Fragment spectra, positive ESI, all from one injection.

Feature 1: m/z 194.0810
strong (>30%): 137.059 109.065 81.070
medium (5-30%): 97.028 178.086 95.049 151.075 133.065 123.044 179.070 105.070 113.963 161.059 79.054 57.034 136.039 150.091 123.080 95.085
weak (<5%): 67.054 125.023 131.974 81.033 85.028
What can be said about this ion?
Composition C10H12NO3+; not identified further. Elutes at 119 s.
Peak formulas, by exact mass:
- m/z 151.075 C9H11O2+ loss of HNCO
- m/z 150.091 C9H12NO+ loss of CO2
- m/z 137.059 C8H9O2+ loss of C2H3NO
- m/z 136.039 C7H6NO2+ loss of C3H6O
- m/z 133.065 C9H9O+ loss of CH3NO2
- m/z 125.023 C6H5O3+ loss of C4H7N
- m/z 123.080 C8H11O+ loss of C2HNO2
- m/z 123.044 C7H7O2+ loss of C3H5NO
- m/z 109.065 C7H9O+ loss of C3H3NO2
- m/z 105.070 C8H9+ loss of C2H3NO3
- m/z 97.028 C5H5O2+ loss of C5H7NO
- m/z 95.085 C7H11+ loss of C3HNO3
- m/z 95.049 C6H7O+ loss of C4H5NO2
- m/z 85.028 C4H5O2+ loss of C6H7NO
- m/z 81.070 C6H9+ loss of C4H3NO3
- m/z 81.033 C5H5O+ loss of C5H7NO2
- m/z 79.054 C6H7+ loss of C4H5NO3
- m/z 67.054 C5H7+ loss of C5H5NO3
- m/z 57.034 C3H5O+ loss of C7H7NO2

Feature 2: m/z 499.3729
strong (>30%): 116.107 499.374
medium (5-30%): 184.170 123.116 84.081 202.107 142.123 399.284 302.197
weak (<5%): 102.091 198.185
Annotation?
Likely formula C27H50N2O6 ([M+H]+, ion C27H51N2O6+). Elutes at 121 s.
Peak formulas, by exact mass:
- m/z 499.374 precursor
- m/z 399.284 C21H39N2O5+ loss of C6H12O
- m/z 202.107 C9H16NO4+
- m/z 198.185 C12H24NO+
- m/z 184.170 C11H22NO+
- m/z 142.123 C8H16NO+
- m/z 123.116 C9H15+
- m/z 116.107 C6H14NO+
- m/z 102.091 C5H12NO+
- m/z 84.081 C5H10N+

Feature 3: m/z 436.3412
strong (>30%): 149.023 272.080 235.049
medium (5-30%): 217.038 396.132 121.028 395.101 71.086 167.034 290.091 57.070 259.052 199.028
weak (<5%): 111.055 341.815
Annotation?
Likely formula C26H42O4 ([M+NH4]+, ion C26H46NO4+). Likely class: Benzene and substituted derivatives. Elutes at 121 s.
Peak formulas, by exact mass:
- m/z 167.034 C8H7O4+
- m/z 149.023 C8H5O3+
- m/z 121.028 C7H5O2+
- m/z 71.086 C5H11+
- m/z 57.070 C4H9+

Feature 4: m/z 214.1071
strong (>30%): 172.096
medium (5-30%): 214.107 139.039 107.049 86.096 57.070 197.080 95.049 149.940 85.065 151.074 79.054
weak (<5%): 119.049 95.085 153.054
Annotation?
Composition C10H16NO4+; not identified further. Elutes at 122 s.
Peak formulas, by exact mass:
- m/z 214.107 precursor
- m/z 197.080 C10H13O4+ loss of NH3
- m/z 172.096 C8H14NO3+ loss of C2H2O
- m/z 153.054 C8H9O3+ loss of C2H7NO
- m/z 139.039 C7H7O3+ loss of C3H9NO
- m/z 119.049 C8H7O+ loss of C2H9NO3
- m/z 107.049 C7H7O+ loss of C3H9NO3
- m/z 95.085 C7H11+ loss of C3H5NO4
- m/z 95.049 C6H7O+ loss of C4H9NO3
- m/z 86.096 C5H12N+ loss of C5H4O4
- m/z 85.065 C5H9O+ loss of C5H7NO3
- m/z 79.054 C6H7+ loss of C4H9NO4
- m/z 57.070 C4H9+ loss of C6H7NO4

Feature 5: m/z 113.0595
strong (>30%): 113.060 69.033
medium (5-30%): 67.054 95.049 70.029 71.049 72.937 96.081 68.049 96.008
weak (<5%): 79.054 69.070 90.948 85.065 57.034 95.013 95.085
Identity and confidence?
Composition C6H9O2+; not identified further. Elutes at 122 s.
Peak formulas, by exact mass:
- m/z 113.060 precursor
- m/z 95.049 C6H7O+ loss of H2O
- m/z 85.065 C5H9O+ loss of CO
- m/z 71.049 C4H7O+ loss of C2H2O
- m/z 69.070 C5H9+ loss of CO2
- m/z 69.033 C4H5O+ loss of C2H4O
- m/z 67.054 C5H7+ loss of CH2O2
- m/z 57.034 C3H5O+ loss of C3H4O
Candidates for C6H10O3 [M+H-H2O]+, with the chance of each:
- (Hydroxyethyl)methacrylate, C=C(C)C(=O)OCCO: 0.14
- other: 0.86

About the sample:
Source: Alternaria
Instrument: Q Exactive
Method: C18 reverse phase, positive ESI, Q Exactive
Material: fungal culture extract
Extract: ethyl acetate
Time: 3 weeks
Title: Chemical and Genetic Fungal Diversity
